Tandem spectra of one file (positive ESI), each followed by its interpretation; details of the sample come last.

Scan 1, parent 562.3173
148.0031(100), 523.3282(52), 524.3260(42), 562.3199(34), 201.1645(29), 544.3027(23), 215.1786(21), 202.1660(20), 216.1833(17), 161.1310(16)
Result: C29H49NNaO6S+; most likely C29H49NO6S as [M+Na]+. No structure assigned. Estimated probability 0.92. tR 5.0 min.
Candidates for C29H49NO6S [M+Na]+, with the chance of each: CCC1C(=O)C2C3CCC(C(C)CC(C)C(=O)NCCS(=O)(=O)O)C3(C)CCC2C2(C)CCC(O)CC12 0.10; CC(CCCC(C)C1CCC2C3C(O)CC4CC(=O)CCC4(C)C3CCC12C)C(=O)NCCS(=O)(=O)O (in silico) 0.07; none of these 0.83
Fragment ions: 562.3199 = precursor; 544.3027 = C29H47NNaO5S+ (H2O lost); 215.1786 = C16H23+; 201.1645 = C15H21+; 161.1310 = C12H17+

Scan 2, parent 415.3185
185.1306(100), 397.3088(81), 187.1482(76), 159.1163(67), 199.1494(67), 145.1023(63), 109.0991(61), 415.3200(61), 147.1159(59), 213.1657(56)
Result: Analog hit: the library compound | CC(CCCO)C1CCC2C3C(O)CC4CC(O)CCC4(C)C3CC(O)C12C | [M+H-2H2O]+ | delta +56.0262 | +C3H4O. 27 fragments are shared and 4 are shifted. That gives C27H43O3+. The scaffold is a hypothesis. tR 5.3 min.
Fragment ions: 415.3200 = precursor; 397.3088 = C27H41O2+ (H2O lost); 187.1482 = C14H19+; 185.1306 = C14H17+; 159.1163 = C12H15+; 147.1159 = C11H15+

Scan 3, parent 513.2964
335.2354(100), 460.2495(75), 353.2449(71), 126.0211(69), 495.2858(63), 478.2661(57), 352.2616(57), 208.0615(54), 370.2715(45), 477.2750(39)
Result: Composition C26H45N2O6S+; not identified further. Likely class: Steroids and steroid derivatives. Estimated probability 0.97. tR 3.4 min.
Fragment ions: 495.2858 = C26H43N2O5S+ (H2O lost); 477.2750 = C26H41N2O4S+ (2 H2O lost); 460.2495 = C26H38NO4S+ (2 H2O + NH3 lost); 370.2715 = C24H36NO2+ (C2H9NO4S lost); 352.2616 = C24H34NO+ (C2H11NO5S lost); 208.0615 = C7H14NO4S+; 126.0211 = C2H8NO3S+

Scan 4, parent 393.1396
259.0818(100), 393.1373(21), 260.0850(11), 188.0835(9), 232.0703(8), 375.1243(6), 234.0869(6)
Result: C17H21N4O7+; most likely C17H20N4O7 as [M+H]+. No structure assigned. Estimated probability 0.96. tR 3.0 min.
Candidates for C17H20N4O7 [M+H]+, with the chance of each: Cc1cc2nc3c(=O)[nH]c(=O)nc-3n(CC(O)C(O)C(O)CO)c2cc1CO 0.17; Riboflavol, Cc1cc2nc3c(=O)n(O)c(=O)nc-3n(CC(O)C(O)C(O)CO)c2cc1C 0.10; Cc1cc2c(nc3c(=O)[nH]c(=O)nc-3n2CC(O)C(O)C(O)CO)c(O)c1C (in silico) 0.06; Cc1cc2nc3c(=O)[nH]c(=O)nc-3n(CC(O)C(O)C(O)CO)c2c(O)c1C (in silico) 0.04; none of these 0.63
Fragment ions: 393.1373 = precursor; 234.0869 = C11H12N3O3+ (C6H9NO4 lost); 232.0703 = C11H10N3O3+ (C6H11NO4 lost)

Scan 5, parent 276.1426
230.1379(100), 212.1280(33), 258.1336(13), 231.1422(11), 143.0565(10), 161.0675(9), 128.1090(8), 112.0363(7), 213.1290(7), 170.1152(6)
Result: Composition C12H22NO6+; not identified further. Likely class: Carboxylic acids and derivatives. Estimated probability 1.00. tR 0.4 min.
Fragment ions: 258.1336 = C12H20NO5+ (H2O lost); 230.1379 = C11H20NO4+ (CH2O2 lost); 212.1280 = C11H18NO3+ (CH2O2 + H2O lost)

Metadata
Source given for the study: animalia
Instrument: maXis
Preparation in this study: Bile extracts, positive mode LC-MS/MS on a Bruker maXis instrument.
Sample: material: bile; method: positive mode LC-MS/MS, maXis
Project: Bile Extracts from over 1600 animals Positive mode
